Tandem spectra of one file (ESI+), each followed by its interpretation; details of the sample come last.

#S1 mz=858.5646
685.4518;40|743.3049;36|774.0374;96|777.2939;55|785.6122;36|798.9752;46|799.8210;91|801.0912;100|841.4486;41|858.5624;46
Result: No annotation. Eluted at 11.9 min.

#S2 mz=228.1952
95.0852;50 "C7H11+"|97.1009;19 "C7H13+"|109.1010;49 "C8H13+"|133.1011;16 "C10H13+ (C3H13NO2 lost)"|151.1480;15 "C11H19+ (C2H7NO2 lost)"|175.1480;100 "C13H19+ (2 H2O + NH3 lost)"|193.1586;61 "C13H21O+ (H2O + NH3 lost)"|210.1853;65 "C13H24NO+ (H2O lost)"|211.1693;29 "C13H23O2+ (NH3 lost)"|228.1957;64 "C13H26NO2+ (precursor)"
Result: The ion is C13H26NO2+. Likely class: Fatty Acyls. Eluted at 9.6 min.

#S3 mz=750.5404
91.0538;13 "C7H7+"|95.0852;14 "C7H11+"|119.0853;19 "C9H11+"|133.1010;15 "C10H13+"|203.1792;20 "C15H23+"|292.2993;18 "C20H38N+"|361.2735;100 "C23H37O3+"|364.2606;18 "C18H39NO4P+"|387.2891;94 "C25H39O3+"|390.2764;41
Result: The ion is C43H77NO7P+. Likely class: Glycerophospholipids. Eluted at 20.0 min.

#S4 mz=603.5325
93.0695;7 "C7H9+"|95.0852;36 "C7H11+"|97.1009;11 "C7H13+"|109.1010;25 "C8H13+"|121.1010;8 "C9H13+"|123.1167;20 "C9H15+"|137.1325;9 "C10H17+"|263.2368;14 "C18H31O+"|267.2679;7 "C18H35O+"|603.5348;100 "C39H71O4+ (precursor)"
Result: Ion C39H71O4+, likely [M+H-H2O]+ of C39H72O5; structure open. Eluted at 17.1 min.

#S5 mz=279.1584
149.0231;100 "C8H5O3+"
Result: Ion C16H23O4+, likely [M+H]+ of C16H22O4; structure open. Likely class: Benzene and substituted derivatives. Eluted at 15.2 min.
Possible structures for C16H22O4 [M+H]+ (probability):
Dibutyl phthalate, CCCCOC(=O)c1ccccc1C(=O)OCCCC: 0.29
Diisobutyl phthalate, CC(C)COC(=O)c1ccccc1C(=O)OCC(C)C: 0.07
Octyl hydrogen phthalate, CCCCCCCCOC(=O)c1ccccc1C(=O)O: 0.07
none of these: 0.57

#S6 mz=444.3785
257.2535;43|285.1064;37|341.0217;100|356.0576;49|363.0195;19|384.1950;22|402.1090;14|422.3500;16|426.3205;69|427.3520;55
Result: Not annotated. Eluted at 9.6 min.

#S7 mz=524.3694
104.1068;46 "C5H14NO+"|184.0732;100 "C5H15NO4P+"|506.3604;12 "C26H53NO6P+ (H2O lost)"|524.3712;28 "C26H55NO7P+ (precursor)"
Result: Fragments are those of a lysophosphatidylcholine. Mass fits LPC 18:0, C26H54NO7P, as [M+H]+. Eluted at 9.1 min.

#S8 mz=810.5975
146.9816;16|184.0731;100 "C5H15NO4P+"|604.5372;6|626.5198;11
Result: Ion C46H85NO8P+, likely [M+H]+ of C46H84NO8P; structure open. Likely class: Glycerophospholipids. Eluted at 20.6 min.

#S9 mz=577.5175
95.0852;31 "C7H11+"|97.1008;16 "C7H13+"|109.1009;23 "C8H13+"|111.1166;8 "C8H15+"|121.1010;12 "C9H13+"|123.1166;11 "C9H15+"|135.1167;13 "C10H15+"|239.2367;9 "C16H31O+"|265.2523;14 "C18H33O+"|577.5184;100 "C37H69O4+ (precursor)"
Result: The ion is C37H69O4+. Likely class: Glycerolipids. Eluted at 16.4 min.

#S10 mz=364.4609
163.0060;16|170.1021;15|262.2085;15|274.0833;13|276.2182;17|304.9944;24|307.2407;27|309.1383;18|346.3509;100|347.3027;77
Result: Unknown. Eluted at 10.5 min.

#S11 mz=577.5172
95.0852;47 "C7H11+"|97.1009;23 "C7H13+"|109.1010;35 "C8H13+"|111.1166;13 "C8H15+"|121.1011;23 "C9H13+"|123.1167;19 "C9H15+"|135.1168;24 "C10H15+"|239.2367;12 "C16H31O+"|265.2524;18 "C18H33O+"|577.5189;100 "C37H69O4+ (precursor)"
Result: The ion is C37H69O4+. Likely class: Glycerolipids. Eluted at 16.5 min.

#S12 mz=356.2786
98.1066;10|123.1164;100 "C9H15+"|140.0496;67|185.0996;9|268.3106;7|300.1948;6|315.1814;5|325.2978;10|338.3513;12|339.3763;7
Result: The ion is C20H38NO4+. Eluted at 10.7 min.

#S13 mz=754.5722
95.0852;7 "C7H11+"|294.3153;11 "C20H40N+"|363.2888;100 "C23H39O3+"|392.2920;18
Result: The ion is C43H81NO7P+. Eluted at 22.2 min.

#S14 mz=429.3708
149.0960;6 "C10H13O+"|163.1118;20 "C11H15O+"|165.0909;100 "C10H13O2+"|177.0908;9 "C11H13O2+"|191.1065;10 "C12H15O2+"|205.1221;13 "C13H17O2+"|219.1378;10 "C14H19O2+"|233.1534;6 "C15H21O2+"|401.3415;6 "C27H45O2+ (C2H4 lost)"|429.3722;58 "C29H49O2+ (precursor)"
Result: The ion is C29H49O2+. Likely class: Prenol lipids. Eluted at 15.7 min.

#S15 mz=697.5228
146.9817;14 "C2H5NaO4P+"|514.4593;100|638.4512;48 "C34H66NNaO6P+ (C3H9N lost)"|697.5252;4 "C37H75N2NaO6P+ (precursor)"
Result: [M+Na]+ of SM 32:1;O2, C37H75N2O6P. Eluted at 15.8 min.

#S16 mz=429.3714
149.0960;6 "C10H13O+"|163.1118;19 "C11H15O+"|165.0909;100 "C10H13O2+"|177.0908;8 "C11H13O2+"|191.1065;10 "C12H15O2+"|205.1221;14 "C13H17O2+"|219.1379;11 "C14H19O2+"|233.1534;6 "C15H21O2+"|401.3413;6 "C27H45O2+ (C2H4 lost)"|429.3723;59 "C29H49O2+ (precursor)"
Result: The ion is C29H49O2+. Likely class: Prenol lipids. Eluted at 15.5 min.

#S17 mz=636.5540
95.0851;8 "C7H11+"|109.1012;6 "C8H13+"|123.1170;6 "C9H15+"|135.1172;6 "C10H15+"|245.2281;5|263.2381;6 "C18H31O+"|265.2527;7 "C18H33O+"|337.2732;91 "C21H37O3+"|339.2892;100 "C21H39O3+"|601.5189;39 "C39H69O4+ (H2O + NH3 lost)"
Result: DG 18:1_18:2, C39H70O5, [M+NH4]+; diacylglycerol by its class-specific fragments. Chain lengths come from the fragments; sn-positions and double-bond positions are open. Eluted at 22.2 min.

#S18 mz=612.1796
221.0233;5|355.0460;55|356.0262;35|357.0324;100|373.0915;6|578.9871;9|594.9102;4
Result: No annotation. Eluted at 20.2 min.

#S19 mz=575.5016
95.0852;66 "C7H11+"|97.1008;16 "C7H13+"|109.1010;48 "C8H13+"|121.1009;17 "C9H13+"|123.1166;31 "C9H15+"|135.1167;15 "C10H15+"|137.1324;15 "C10H17+"|239.2365;14 "C16H31O+"|263.2367;18 "C18H31O+"|575.5027;100 "C37H67O4+ (precursor)"
Result: Ion C37H67O4+, likely [M+H-H2O]+ of C37H68O5; structure open. Likely class: Glycerolipids. Eluted at 14.8 min.

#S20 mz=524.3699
104.1067;41 "C5H14NO+"|184.0731;100 "C5H15NO4P+"|506.3600;10 "C26H53NO6P+ (H2O lost)"|524.3699;25 "C26H55NO7P+ (precursor)"
Result: Fragments are those of a lysophosphatidylcholine. Mass fits LPC 18:0, C26H54NO7P, as [M+H]+. The spectrum gives chain length, not branching or attachment site. Eluted at 9.6 min.

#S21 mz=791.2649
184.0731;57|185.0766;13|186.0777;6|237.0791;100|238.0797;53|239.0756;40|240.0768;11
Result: Unknown. Eluted at 22.2 min.

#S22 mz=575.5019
95.0852;36 "C7H11+"|97.1008;10 "C7H13+"|109.1010;27 "C8H13+"|121.1010;11 "C9H13+"|123.1167;17 "C9H15+"|135.1167;11 "C10H15+"|137.1324;9 "C10H17+"|239.2367;11 "C16H31O+"|263.2368;13 "C18H31O+"|575.5028;100 "C37H67O4+ (precursor)"
Result: Ion C37H67O4+, likely [M+H-H2O]+ of C37H68O5; structure open. Likely class: Glycerolipids. Eluted at 14.6 min.

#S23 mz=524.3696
104.1067;42 "C5H14NO+"|184.0731;100 "C5H15NO4P+"|506.3602;11 "C26H53NO6P+ (H2O lost)"|524.3704;25 "C26H55NO7P+ (precursor)"
Result: [M+H]+ of LPC 18:0, C26H54NO7P (rule-based lipid annotation). Eluted at 9.5 min.

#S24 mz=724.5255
91.0539;13 "C7H7+"|95.0852;12 "C7H11+"|119.0854;18 "C9H11+"|121.1011;12 "C9H13+"|129.0546;14 "C6H9O3+"|133.1011;13 "C10H13+"|203.1794;22 "C15H23+"|266.2841;29 "C18H36N+"|361.2738;100 "C23H37O3+"|364.2611;42
Result: The ion is C41H75NO7P+. Likely class: Glycerophospholipids. Eluted at 19.9 min.

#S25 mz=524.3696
104.1068;45 "C5H14NO+"|184.0732;100 "C5H15NO4P+"|506.3603;12 "C26H53NO6P+ (H2O lost)"|524.3708;27 "C26H55NO7P+ (precursor)"
Result: [M+H]+ of LPC 18:0, C26H54NO7P (rule-based lipid annotation). Eluted at 9.3 min.

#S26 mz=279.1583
149.0232;100 "C8H5O3+"
Result: Ion C16H23O4+, likely [M+H]+ of C16H22O4; structure open. Likely class: Benzene and substituted derivatives. Eluted at 14.5 min.
Possible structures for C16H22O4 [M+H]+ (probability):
Dibutyl phthalate, CCCCOC(=O)c1ccccc1C(=O)OCCCC: 0.30
Diisobutyl phthalate, CC(C)COC(=O)c1ccccc1C(=O)OCC(C)C: 0.07
Octyl hydrogen phthalate, CCCCCCCCOC(=O)c1ccccc1C(=O)O: 0.06
none of these: 0.57

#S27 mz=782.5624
146.9815;100 "C2H5NaO4P+"|184.0730;16|467.2523;6 "C23H41NaO6P+"|577.5184;52|599.5004;84|723.4923;29 "C39H73NaO8P+ (C3H9N lost)"|782.5662;12 "C42H82NNaO8P+ (precursor)"
Result: [M+Na]+ of PC 34:1, C42H82NO8P. Eluted at 20.1 min.

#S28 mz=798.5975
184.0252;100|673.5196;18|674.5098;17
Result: Unknown. Eluted at 19.9 min.

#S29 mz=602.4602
101.0593;17 "C5H9O2+"|111.0437;34 "C6H7O2+"|129.0544;32 "C6H9O3+"|133.0858;5|215.1273;38 "C11H19O4+"|321.2395;20|322.2425;9|327.2523;100 "C19H35O4+"|465.1546;6
Result: Ion C33H64NO8+, likely [M+NH4]+ of C33H60O8; structure open. Eluted at 11.5 min.
Possible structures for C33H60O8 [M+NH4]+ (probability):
CCCCC(CC)COC(=O)CCCCC(=O)OCC(C)(C)COC(=O)CCCCC(=O)OCC(CC)CCCC (in silico): 0.11
none of these: 0.89

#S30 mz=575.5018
95.0851;40 "C7H11+"|97.1008;8 "C7H13+"|109.1009;26 "C8H13+"|121.1010;8 "C9H13+"|123.1167;19 "C9H15+"|135.1167;7 "C10H15+"|137.1323;9 "C10H17+"|239.2367;12 "C16H31O+"|263.2366;14 "C18H31O+"|575.5024;100 "C37H67O4+ (precursor)"
Result: Ion C37H67O4+, likely [M+H-H2O]+ of C37H68O5; structure open. Likely class: Glycerolipids. Eluted at 14.9 min.

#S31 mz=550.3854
104.1067;46 "C5H14NO+"|184.0731;100 "C5H15NO4P+"|532.3760;12 "C28H55NO6P+ (H2O lost)"|550.3860;25 "C28H57NO7P+ (precursor)"
Result: Fragments are those of a lysophosphatidylcholine. Mass fits LPC 20:1, C28H56NO7P, as [M+H]+. Eluted at 9.2 min.

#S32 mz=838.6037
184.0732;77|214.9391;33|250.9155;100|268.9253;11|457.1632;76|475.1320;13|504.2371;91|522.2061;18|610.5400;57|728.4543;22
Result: Unassigned. Eluted at 15.8 min.

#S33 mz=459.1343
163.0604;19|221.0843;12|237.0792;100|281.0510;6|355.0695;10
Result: Unknown. Eluted at 12.0 min.

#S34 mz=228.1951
95.0853;47 "C7H11+"|97.1009;18 "C7H13+"|109.1011;47 "C8H13+"|133.1012;16 "C10H13+ (C3H13NO2 lost)"|151.1481;14 "C11H19+ (C2H7NO2 lost)"|175.1480;100 "C13H19+ (2 H2O + NH3 lost)"|193.1587;59 "C13H21O+ (H2O + NH3 lost)"|210.1853;64 "C13H24NO+ (H2O lost)"|211.1694;27 "C13H23O2+ (NH3 lost)"|228.1958;59 "C13H26NO2+ (precursor)"
Result: The ion is C13H26NO2+. Likely class: Fatty Acyls. Eluted at 10.1 min.

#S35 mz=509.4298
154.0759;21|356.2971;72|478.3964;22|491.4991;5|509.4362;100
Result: No confident match or formula. Eluted at 12.4 min.

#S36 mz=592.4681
104.1067;100 "C5H14NO+"|124.9996;4 "C2H6O4P+"|184.0731;24 "C5H15NO4P+"|592.4691;72 "C32H67NO6P+ (precursor)"
Result: [M+H]+ of LPC O-24:1, C32H66NO6P. Eluted at 14.3 min.

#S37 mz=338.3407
95.0851;10|97.1007;15 "C7H13+"|109.1009;10 "C8H13+"|111.1165;12 "C8H15+"|114.0910;11 "C6H12NO+"|135.1167;12 "C10H15+"|149.1322;11 "C11H17+"|303.3040;33 "C22H39+ (H2O + NH3 lost)"|321.3147;36 "C22H41O+ (NH3 lost)"|338.3410;100 "C22H44NO+ (precursor)"
Result: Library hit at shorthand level: FA 22:1 amide | C22H43NO | [M+H]+. (fatty acid amide). Eluted at 13.7 min.

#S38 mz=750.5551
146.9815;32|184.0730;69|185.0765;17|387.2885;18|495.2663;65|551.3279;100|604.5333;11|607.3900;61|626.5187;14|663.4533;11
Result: Not annotated. Eluted at 20.8 min.

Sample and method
Instrument: LTQ Velos ETD
Sample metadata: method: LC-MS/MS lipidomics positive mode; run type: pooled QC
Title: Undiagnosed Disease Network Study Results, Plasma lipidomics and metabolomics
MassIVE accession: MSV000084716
